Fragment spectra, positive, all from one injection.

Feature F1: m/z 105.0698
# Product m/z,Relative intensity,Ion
53.0389,4,C4H5+ (loss of C4H4)
58.0654,4,
65.0387,4,C5H5+ (loss of C3H4)
69.9325,1,
70.0653,1,
77.0386,1,C6H5+ (loss of C2H4)
79.0542,19,C6H7+ (loss of C2H2)
80.0574,1,
88.0756,1,
95.0490,7,
103.0542,13,
105.0698,100,precursor
-> Composition C8H9+; not identified further. Confidence 1.00. Eluted at 2.6 min.

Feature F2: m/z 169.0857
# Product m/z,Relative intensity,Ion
67.0543,25,C5H7+ (loss of C4H6O3)
69.0699,31,C5H9+ (loss of C4H4O3)
71.0491,23,C4H7O+ (loss of C5H6O2)
79.0542,57,C6H7+ (loss of C3H6O3)
81.0699,91,C6H9+ (loss of C3H4O3)
85.0284,23,C4H5O2+ (loss of C5H8O)
85.0647,25,C5H9O+ (loss of C4H4O2)
95.0491,32,C6H7O+ (loss of C3H6O2)
95.0855,31,C7H11+ (loss of C2H2O3)
105.0700,23,C8H9+ (loss of CH2O2 + H2O)
107.0855,33,C8H11+ (loss of CH2O3)
109.0284,35,C6H5O2+ (loss of C3H8O)
109.0648,79,C7H9O+ (loss of C2H4O2)
109.1012,87,
123.0440,82,C7H7O2+ (loss of C2H6O)
123.0804,79,C8H11O+ (loss of CH2O2)
123.1167,27,
127.0753,100,C7H11O2+ (loss of C2H2O)
128.9506,35,
133.1011,25,
137.0597,24,C8H9O2+ (loss of CH4O)
141.0546,22,C7H9O3+ (loss of C2H4)
141.0910,23,C8H13O2+ (loss of CO)
146.9614,37,
151.0391,38,
151.0752,96,C9H11O2+ (loss of H2O)
151.1115,29,
169.0858,97,precursor
-> C9H13O3+; most likely C9H12O3 as [M+H]+. No structure assigned. Confidence 0.93. Eluted at 3.1 min.

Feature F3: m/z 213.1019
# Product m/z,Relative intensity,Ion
57.0702,13,
70.0652,3,
85.0648,4,
86.0964,6,
125.0597,2,
139.0390,2,
151.0733,3,
153.0545,3,
167.0702,2,
170.0811,3,
172.0967,46,
195.0634,3,
195.0916,100,C13H11N2+ (loss of H2O)
196.0953,9,
213.1022,59,precursor
-> C13H13N2O+; most likely C13H12N2O as [M+H]+. No structure assigned. Confidence 0.98. Eluted at 2.9 min.
Possible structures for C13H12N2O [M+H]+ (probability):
- Cordysinin C, CC(O)c1nccc2c1[nH]c1ccccc12: 0.16
- 2-(9H-beta-Carbolin-1-yl)ethanol, OCCc1nccc2c1[nH]c1ccccc12: 0.10
- other: 0.74

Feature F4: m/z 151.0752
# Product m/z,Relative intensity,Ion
55.0181,4,C3H3O+ (loss of C6H8O)
67.0543,8,C5H7+ (loss of C4H4O2)
69.0336,2,
79.0542,16,C6H7+ (loss of C3H4O2)
81.0334,4,C5H5O+ (loss of C4H6O)
81.0698,21,C6H9+ (loss of C3H2O2)
91.0542,11,C7H7+ (loss of C2H4O2)
93.0699,6,C7H9+ (loss of C2H2O2)
95.0491,33,C6H7O+ (loss of C3H4O)
95.0854,35,C7H11+ (loss of C2O2)
103.0541,2,
105.0698,92,C8H9+ (loss of CH2O2)
106.0731,5,
107.0491,2,
107.0854,7,C8H11+ (loss of CO2)
109.0284,4,C6H5O2+ (loss of C3H6)
109.0647,42,C7H9O+ (loss of C2H2O)
110.0600,89,
123.0440,15,C7H7O2+ (loss of C2H4)
123.0803,34,C8H11O+ (loss of CO)
124.0836,2,
133.0647,39,C9H9O+ (loss of H2O)
134.0682,3,
151.0751,100,precursor
-> Composition C9H11O2+; not identified further. Confidence 1.00. Eluted at 2.6 min.

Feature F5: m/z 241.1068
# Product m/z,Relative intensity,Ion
55.0181,5,C3H3O+ (loss of C9H14O4)
57.0337,4,
79.0542,5,C6H7+ (loss of C6H10O5)
91.0541,3,
93.0698,9,C7H9+ (loss of C5H8O5)
95.0855,4,
97.0284,6,C5H5O2+ (loss of C7H12O3)
107.0490,5,C7H7O+ (loss of C5H10O4)
107.0854,10,C8H11+ (loss of C4H6O5)
117.0698,13,C9H9+ (loss of C3H8O5)
121.0647,12,C8H9O+ (loss of C4H8O4)
123.0439,11,C7H7O2+ (loss of C5H10O3)
125.0596,11,C7H9O2+ (loss of C5H8O3)
135.0803,28,C9H11O+ (loss of C3H6O4)
139.0752,6,C8H11O2+ (loss of C4H6O3)
145.0646,5,C10H9O+ (loss of C2H8O4)
153.0909,3,
163.0752,100,C10H11O2+ (loss of C2H6O3)
164.0787,5,
177.1272,5,
181.0858,39,C10H13O3+ (loss of C2H4O2)
182.0895,3,
198.1126,6,
199.0968,4,
199.1153,21,
200.1174,4,
223.0967,5,C12H15O4+ (loss of H2O)
241.1064,9,precursor
-> C12H17O5+; most likely C12H16O5 as [M+H]+. No structure assigned. Confidence 0.97. Eluted at 3.2 min.

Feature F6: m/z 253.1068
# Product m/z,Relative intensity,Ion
86.0965,5,
93.0698,5,C7H9+ (loss of C6H8O5)
95.0491,9,C6H7O+ (loss of C7H10O4)
119.0855,10,C9H11+ (loss of C4H6O5)
121.0648,5,C8H9O+ (loss of C5H8O4)
123.0440,100,C7H7O2+ (loss of C6H10O3)
133.1011,5,C10H13+ (loss of C3H4O5)
135.0805,5,C9H11O+ (loss of C4H6O4)
137.0597,9,C8H9O2+ (loss of C5H8O3)
143.0854,6,C11H11+ (loss of C2H6O5)
145.0648,8,C10H9O+ (loss of C3H8O4)
147.0804,12,C10H11O+ (loss of C3H6O4)
155.0702,14,C8H11O3+ (loss of C5H6O2)
161.0960,11,C11H13O+ (loss of C2H4O4)
163.0753,10,C10H11O2+ (loss of C3H6O3)
165.0909,8,C10H13O2+ (loss of C3H4O3)
171.0803,8,C12H11O+ (loss of CH6O4)
177.0546,24,C10H9O3+ (loss of C3H8O2)
183.1014,7,C10H15O3+ (loss of C3H2O2)
189.0910,40,C12H13O2+ (loss of CH2O2 + H2O)
199.0755,6,C13H11O2+ (loss of 3 H2O)
207.1014,59,C12H15O3+ (loss of CH2O2)
208.1056,4,
211.1440,7,
217.0856,9,C13H13O3+ (loss of 2 H2O)
235.0970,8,C13H15O4+ (loss of H2O)
235.1066,8,
253.1067,93,precursor
-> C13H17O5+; most likely C13H16O5 as [M+H]+. No structure assigned. Confidence 0.78. Eluted at 3.0 min.

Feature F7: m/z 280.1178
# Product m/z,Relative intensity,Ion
67.0543,35,C5H7+
81.0698,47,C6H9+ (loss of C8H9NO5)
91.0542,18,C7H7+ (loss of C7H11NO5)
95.0854,48,C7H11+ (loss of C7H7NO5)
100.0756,30,C5H10NO+ (loss of C9H8O4)
102.0549,24,C4H8NO2+ (loss of C10H10O3)
105.0698,50,C8H9+ (loss of C6H9NO5)
109.1011,26,C8H13+ (loss of C6H5NO5)
131.0490,21,C9H7O+ (loss of C5H11NO4)
131.0854,32,C10H11+ (loss of C4H7NO5)
133.0646,51,C9H9O+ (loss of C5H9NO4)
135.0804,18,C9H11O+ (loss of C5H7NO4)
141.0696,19,C11H9+ (loss of C3H9NO5)
148.0392,39,C8H6NO2+ (loss of C6H12O3)
148.0757,20,C9H10NO+ (loss of C5H8O4)
149.0233,24,C8H5O3+ (loss of C6H13NO2)
149.0595,19,C9H9O2+ (loss of C5H9NO3)
151.0752,40,C9H11O2+ (loss of C5H7NO3)
159.0802,37,C11H11O+ (loss of C3H7NO4)
161.0595,100,C10H9O2+ (loss of C4H9NO3)
161.0957,31,C11H13O+ (loss of C3H5NO4)
176.0703,53,C10H10NO2+ (loss of C4H8O3)
177.0544,26,C10H9O3+ (loss of C4H9NO2)
179.0701,98,C10H11O3+ (loss of C4H7NO2)
187.0753,35,C12H11O2+ (loss of C2H7NO3)
192.0653,21,C10H10NO3+ (loss of C4H8O2)
202.0859,28,C12H12NO2+ (loss of C2H6O3)
208.0966,66,C11H14NO3+ (loss of C3H4O2)
-> Composition C14H18NO5+; not identified further. Confidence 0.99. Eluted at 2.5 min.
Possible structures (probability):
- C=C1C(O)C2(C(=O)N1OC)C(=CCC)C=CC(=O)C2O as [M+H]+: 0.32
- CCC=C1C=CC(=O)C(O)C12C(=O)N(OC)C1(C)OC21 as [M+H]+: 0.08
- CC=CC1C=CC(=O)C(O)C12C(=O)N(OC)C(C)(O)C2O as [M+H-H2O]+: 0.04
- other: 0.56

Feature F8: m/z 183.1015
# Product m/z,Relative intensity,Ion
55.0181,1,C3H3O+ (loss of C7H12O2)
67.0543,2,C5H7+ (loss of C5H8O3)
71.0491,2,C4H7O+ (loss of C6H8O2)
79.0542,4,C6H7+ (loss of C4H8O3)
81.0699,5,C6H9+ (loss of C4H6O3)
91.0541,1,C7H7+ (loss of C3H8O3)
93.0699,15,C7H9+ (loss of C3H6O3)
95.0491,3,C6H7O+ (loss of C4H8O2)
95.0855,7,C7H11+ (loss of C3H4O3)
97.0648,16,C6H9O+ (loss of C4H6O2)
99.0440,2,C5H7O2+ (loss of C5H8O)
105.0699,3,C8H9+ (loss of C2H6O3)
107.0491,2,C7H7O+ (loss of C3H8O2)
109.0647,1,C7H9O+ (loss of C3H6O2)
109.1011,2,C8H13+ (loss of C2H2O3)
111.0440,3,C6H7O2+ (loss of C4H8O)
119.0854,6,C9H11+ (loss of CH2O2 + H2O)
123.0440,18,C7H7O2+ (loss of C3H8O)
123.0804,16,C8H11O+ (loss of C2H4O2)
124.0473,1,
124.0839,1,
125.0596,26,C7H9O2+ (loss of C3H6O)
126.0630,1,
137.0960,6,C9H13O+ (loss of CH2O2)
141.0908,2,C8H13O2+ (loss of C2H2O)
147.0803,4,C10H11O+ (loss of 2 H2O)
165.0909,4,C10H13O2+ (loss of H2O)
183.1015,100,precursor
-> Composition C10H15O3+; not identified further. Confidence 1.00. Eluted at 2.7 min.

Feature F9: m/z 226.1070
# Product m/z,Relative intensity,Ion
81.0335,22,C5H5O+ (loss of C6H11NO3)
93.0699,8,C7H9+ (loss of C4H7NO4)
95.0854,7,C7H11+ (loss of C4H5NO4)
107.0855,7,C8H11+ (loss of C3H5NO4)
109.1012,7,C8H13+ (loss of C3H3NO4)
123.0440,18,C7H7O2+ (loss of C4H9NO2)
123.0803,7,C8H11O+ (loss of C3H5NO3)
134.0963,18,C9H12N+ (loss of C2H4O4)
137.0961,7,C9H13O+ (loss of C2H3NO3)
139.0750,9,C8H11O2+ (loss of C3H5NO2)
139.1116,7,C9H15O+ (loss of C2HNO3)
150.0913,100,C9H12NO+ (loss of C2H4O3)
151.0734,10,
152.1069,21,C9H14NO+ (loss of C2H2O3)
162.0907,6,C10H12NO+ (loss of CH2O2 + H2O)
165.0903,9,C10H13O2+ (loss of CH3NO2)
167.0702,14,C9H11O3+ (loss of C2H5NO)
168.1019,9,C9H14NO2+ (loss of C2H2O2)
179.1061,8,
180.1015,14,C10H14NO2+ (loss of CH2O2)
183.1014,9,C10H15O3+ (loss of HNCO)
184.1051,22,
190.0857,7,C11H12NO2+ (loss of 2 H2O)
198.1125,21,C10H16NO3+ (loss of CO)
207.1499,25,
208.0964,12,C11H14NO3+ (loss of H2O)
209.0813,8,C11H13O4+ (loss of NH3)
226.1071,12,precursor
-> C11H16NO4+; most likely C11H15NO4 as [M+H]+. No structure assigned. Confidence 0.80. Eluted at 3.2 min.

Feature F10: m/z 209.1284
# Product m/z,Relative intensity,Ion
93.0698,3,
107.0855,3,
120.0808,3,
121.0648,3,
121.1012,3,
123.0914,5,C7H11N2+ (loss of C4H6O2)
131.0855,7,C10H11+ (loss of CH6N2O2)
134.0963,2,
145.1012,4,
149.0235,3,
149.0600,2,
149.0958,5,C10H13O+ (loss of CH4N2O)
149.1073,10,C9H13N2+ (loss of C2H4O2)
150.0909,3,
151.0390,5,
151.0730,2,
163.0760,2,
163.1229,75,C10H15N2+ (loss of CH2O2)
164.1069,2,
164.1263,4,
167.0702,5,
168.0647,3,
173.0960,2,
181.1337,2,
191.0705,4,
191.1181,100,C11H15N2O+ (loss of H2O)
192.1213,6,
209.1288,93,precursor
-> Composition C11H17N2O2+; not identified further. Confidence 0.99. Eluted at 3.0 min.

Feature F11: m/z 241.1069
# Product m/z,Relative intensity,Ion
55.0181,9,C3H3O+ (loss of C9H14O4)
79.0542,9,C6H7+ (loss of C6H10O5)
91.0542,7,C7H7+ (loss of C5H10O5)
93.0699,30,C7H9+ (loss of C5H8O5)
95.0492,9,C6H7O+ (loss of C6H10O4)
97.0647,7,C6H9O+ (loss of C6H8O4)
103.0542,10,C8H7+ (loss of C4H10O5)
107.0855,15,C8H11+ (loss of C4H6O5)
117.0698,17,C9H9+ (loss of C3H8O5)
119.0855,21,C9H11+ (loss of C3H6O5)
121.0648,72,C8H9O+ (loss of C4H8O4)
123.0440,79,C7H7O2+ (loss of C5H10O3)
123.1167,10,C9H15+ (loss of C3H2O5)
127.0390,8,C6H7O3+ (loss of C6H10O2)
135.0804,47,C9H11O+ (loss of C3H6O4)
139.0751,20,C8H11O2+ (loss of C4H6O3)
145.0647,17,C10H9O+ (loss of C2H8O4)
151.0728,10,
153.0546,13,C8H9O3+ (loss of C4H8O2)
163.0753,100,C10H11O2+ (loss of C2H6O3)
167.0703,11,C9H11O3+ (loss of C3H6O2)
181.0858,94,C10H13O3+ (loss of C2H4O2)
198.1123,7,
199.0961,27,C10H15O4+ (loss of C2H2O)
199.1158,25,
206.0810,14,
223.0973,23,C12H15O4+ (loss of H2O)
241.1054,27,precursor
-> C12H17O5+; most likely C12H16O5 as [M+H]+. No structure assigned. Confidence 0.96. Eluted at 2.8 min.

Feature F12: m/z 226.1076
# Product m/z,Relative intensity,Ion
55.0545,9,C4H7+ (loss of C7H9NO4)
80.0494,14,C5H6N+ (loss of C6H10O4)
83.0491,6,C5H7O+ (loss of C6H9NO3)
101.0597,26,C5H9O2+ (loss of C6H7NO2)
108.0443,35,C6H6NO+ (loss of C5H10O3)
120.0807,9,C8H10N+ (loss of C3H6O4)
122.0600,11,C7H8NO+ (loss of C4H8O3)
134.0963,2,
148.0755,5,C9H10NO+ (loss of C2H6O3)
150.0912,21,C9H12NO+ (loss of C2H4O3)
162.0912,10,C10H12NO+ (loss of CH2O2 + H2O)
180.1018,100,C10H14NO2+ (loss of CH2O2)
181.1053,6,
208.0967,46,C11H14NO3+ (loss of H2O)
209.1002,3,
-> C11H16NO4+; most likely C11H15NO4 as [M+H]+. No structure assigned. Confidence 0.99. Eluted at 2.7 min.
Possible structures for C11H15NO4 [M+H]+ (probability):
- 5-[2-formyl-5-(hydroxymethyl)pyrrol-1-yl]pentanoic acid, O=Cc1ccc(CO)n1CCCCC(=O)O (in silico): 0.11
- other: 0.89

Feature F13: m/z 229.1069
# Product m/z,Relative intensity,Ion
67.0543,32,C5H7+ (loss of C6H10O5)
69.0700,13,C5H9+ (loss of C6H8O5)
70.0651,17,
81.0698,19,C6H9+ (loss of C5H8O5)
93.0699,12,C7H9+ (loss of C4H8O5)
95.0855,15,C7H11+ (loss of C4H6O5)
105.0698,20,C8H9+ (loss of C3H8O5)
107.0856,14,C8H11+ (loss of C3H6O5)
109.0648,30,C7H9O+ (loss of C4H8O4)
109.1011,52,C8H13+ (loss of C3H4O5)
116.0706,19,
123.0802,14,C8H11O+ (loss of C3H6O4)
125.0960,29,C8H13O+ (loss of C3H4O4)
133.0646,19,C9H9O+ (loss of C2H8O4)
137.0597,18,C8H9O2+ (loss of C3H8O3)
137.0960,14,C9H13O+ (loss of C2H4O4)
139.0389,28,C7H7O3+ (loss of C4H10O2)
151.0750,50,C9H11O2+ (loss of C2H6O3)
165.0909,60,C10H13O2+ (loss of CH2O2 + H2O)
168.0477,44,
169.0973,16,
170.0003,28,
173.1171,16,C9H17O3+ (loss of C2O2)
179.0703,28,C10H11O3+ (loss of CH6O2)
183.1016,20,C10H15O3+ (loss of CH2O2)
193.0858,27,C11H13O3+ (loss of 2 H2O)
197.0809,14,C10H13O4+ (loss of CH4O)
211.0965,100,C11H15O4+ (loss of H2O)
-> Level 4: C11H16O5 | [M+H]+. Eluted at 3.2 min.

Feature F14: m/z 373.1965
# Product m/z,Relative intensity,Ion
72.0808,19,C4H10N+
76.0757,5,C3H10NO+
84.0443,5,C4H6NO+
84.0808,19,C5H10N+
86.0600,6,C4H8NO+
98.0964,5,C6H12N+
116.1069,17,C6H14NO+
128.1069,5,C7H14NO+
129.0546,6,C6H9O3+
146.0811,14,C6H12NO3+
147.0653,6,C6H11O4+
159.0652,8,C7H11O4+
179.1542,7,C11H19N2+ (loss of C6H10O7)
181.1698,9,C11H21N2+ (loss of C6H8O7)
200.1281,21,C10H18NO3+ (loss of C7H11NO4)
207.1491,6,C12H19N2O+ (loss of C5H10O6)
218.1386,47,C10H20NO4+ (loss of C7H9NO3)
225.1596,41,C12H21N2O2+ (loss of C5H8O5)
228.1230,12,C11H18NO4+ (loss of C6H11NO3)
246.1334,24,C11H20NO5+ (loss of C6H9NO2)
253.1545,38,C13H21N2O3+ (loss of C4H8O4)
279.0341,7,
296.1277,5,
327.1911,6,C16H27N2O5+ (loss of CH2O2)
345.2016,34,C16H29N2O6+ (loss of CO)
346.2051,4,
355.1866,11,C17H27N2O6+ (loss of H2O)
373.1964,100,precursor
-> C17H29N2O7+; most likely C17H28N2O7 as [M+H]+. No structure assigned. Confidence 0.85. Eluted at 3.1 min.

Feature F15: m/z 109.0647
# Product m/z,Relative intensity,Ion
53.0389,29,C4H5+ (loss of C3H4O)
55.0181,2,
55.0546,3,
65.0387,5,C5H5+ (loss of C2H4O)
67.0543,57,C5H7+ (loss of C2H2O)
79.0542,40,C6H7+ (loss of CH2O)
80.0495,7,
80.0573,4,
81.0335,11,C5H5O+ (loss of C2H4)
81.0699,80,C6H9+ (loss of CO)
82.0653,3,
82.0731,3,
87.0040,17,
91.0542,6,C7H7+ (loss of H2O)
92.0494,16,
94.0413,2,
96.0093,2,
107.0490,2,
109.0648,100,precursor
-> Composition C7H9O+; not identified further. Confidence 1.00. Eluted at 2.8 min.

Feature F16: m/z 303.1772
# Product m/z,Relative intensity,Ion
113.0597,49,C6H9O2+ (loss of C5H14N6O2)
134.0965,2,
151.0728,3,
165.0883,100,C6H9N6+ (loss of C5H14O4)
166.0927,3,
184.0063,2,
189.0546,3,
195.0989,86,
196.1015,3,
241.1406,4,C9H17N6O2+ (loss of C2H6O2)
271.1513,3,
285.0952,4,
-> Composition C11H23N6O4+; not identified further. Confidence 0.90. Eluted at 3.1 min.

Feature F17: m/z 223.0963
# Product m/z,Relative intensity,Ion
55.0181,13,C3H3O+ (loss of C9H12O3)
79.0542,13,C6H7+ (loss of C6H8O4)
91.0541,8,C7H7+ (loss of C5H8O4)
93.0698,13,C7H9+ (loss of C5H6O4)
97.0283,18,C5H5O2+ (loss of C7H10O2)
103.0541,4,
107.0490,3,
107.0854,23,C8H11+ (loss of C4H4O4)
113.9636,3,
115.0541,3,
117.0698,35,C9H9+ (loss of C3H6O4)
119.0491,3,
119.0854,7,C9H11+ (loss of C3H4O4)
121.0647,22,C8H9O+ (loss of C4H6O3)
123.0440,5,C7H7O2+ (loss of C5H8O2)
125.0708,3,
135.0803,52,C9H11O+ (loss of C3H4O3)
141.9585,4,
145.0647,11,C10H9O+ (loss of C2H6O3)
149.0233,4,C8H5O3+ (loss of C4H10O)
159.9690,4,
163.0751,100,C10H11O2+ (loss of C2H4O2)
164.0788,6,
181.0857,19,C10H13O3+ (loss of C2H2O)
182.0897,3,
183.1014,50,
205.0848,4,
223.0946,9,precursor
-> Composition C12H15O4+; not identified further. Confidence 1.00. Eluted at 3.1 min.

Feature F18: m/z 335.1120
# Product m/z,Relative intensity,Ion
121.0648,4,
139.0390,7,C7H7O3+ (loss of C10H12O4)
139.0728,6,
153.0698,4,C12H9+ (loss of C5H10O7)
153.0882,3,
179.0702,33,C10H11O3+ (loss of C7H8O4)
181.0646,26,C13H9O+ (loss of C4H10O6)
209.0596,29,C14H9O2+ (loss of C3H10O5)
210.0641,3,
211.0751,4,
213.0908,17,C14H13O2+ (loss of C3H6O5)
226.0623,14,C14H10O3+•
241.0858,100,C15H13O3+ (loss of C2H6O4)
242.0894,9,
256.0728,4,
258.0884,8,
270.0421,6,
273.1118,13,C16H17O4+ (loss of CH2O3)
284.0675,6,
285.0750,4,C16H13O5+ (loss of CH6O2)
288.0522,7,
293.0581,9,
294.0628,3,
299.0911,76,C17H15O5+ (loss of 2 H2O)
300.0945,7,
317.1016,40,C17H17O6+ (loss of H2O)
318.1051,4,
335.1121,6,precursor
-> C17H19O7+; most likely C17H18O7 as [M+H]+. No structure assigned. Confidence 0.94. Eluted at 3.2 min.

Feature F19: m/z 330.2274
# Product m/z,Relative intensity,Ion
76.0757,10,C3H10NO+
81.0698,7,C6H9+
84.0807,4,C5H10N+
102.0913,2,
115.0389,5,C5H7O3+
116.1069,100,C6H14NO+
117.1103,3,
123.1167,27,C9H15+
133.0495,2,
142.1226,4,C8H16NO+ (loss of C9H16O4)
183.1015,9,C10H15O3+ (loss of C7H17NO2)
184.1047,2,
330.2271,62,precursor
-> C17H32NO5+; most likely C17H31NO5 as [M+H]+. No structure assigned. Class: Fatty Acyls. Confidence 0.96. Eluted at 2.9 min.
Possible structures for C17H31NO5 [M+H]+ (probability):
- COCCN1C(C)(C)CC(OC(=O)CCCC(=O)O)CC1(C)C (in silico): 0.09
- COCCN1C(C)(C)CC(OC(=O)CCC(=O)OC)CC1(C)C (in silico): 0.06
- other: 0.85

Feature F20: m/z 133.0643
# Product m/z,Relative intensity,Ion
55.0181,4,C3H3O+ (loss of C6H6)
79.0542,8,C6H7+ (loss of C3H2O)
86.0964,2,
91.0542,2,C7H7+ (loss of C2H2O)
103.0543,5,C8H7+ (loss of CH2O)
105.0699,60,C8H9+ (loss of CO)
106.0651,1,
106.0732,3,
115.0543,2,
133.0648,100,precursor
-> Composition C9H9O+; not identified further. Confidence 1.00. Eluted at 2.6 min.

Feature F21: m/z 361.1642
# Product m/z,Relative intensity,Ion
81.0698,2,
102.0913,6,
116.1068,2,
123.0439,12,C7H7O2+
123.1168,6,C9H15+
139.0742,4,
146.1174,16,
159.0649,3,
163.0755,2,
181.0857,100,C10H13O3+ (loss of C10H12O3)
182.0894,7,
220.1179,4,
260.1489,9,
261.1530,2,
-> Composition C20H25O6+; not identified further. Confidence 0.99. Eluted at 2.5 min.

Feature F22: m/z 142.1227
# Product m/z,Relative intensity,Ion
55.0545,8,C4H7+ (loss of C4H9NO)
60.0446,100,C2H6NO+ (loss of C6H10)
83.0855,30,C6H11+ (loss of C2H5NO)
97.0284,2,
125.0232,5,
142.1226,77,precursor
-> C8H16NO+; most likely C8H15NO as [M+H]+. No structure assigned. Confidence 0.93. Eluted at 2.8 min.
Possible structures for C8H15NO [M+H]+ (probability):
- N-Cyclohexylacetamide, CC(=O)NC1CCCCC1: 0.47
- other: 0.53

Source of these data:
Species: Alternaria
Instrument: Q Exactive
Method: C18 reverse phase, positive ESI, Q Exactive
Time: 3 weeks
Extract: ethyl acetate
Material: fungal culture extract
Dataset: Chemical and Genetic Fungal Diversity
Repository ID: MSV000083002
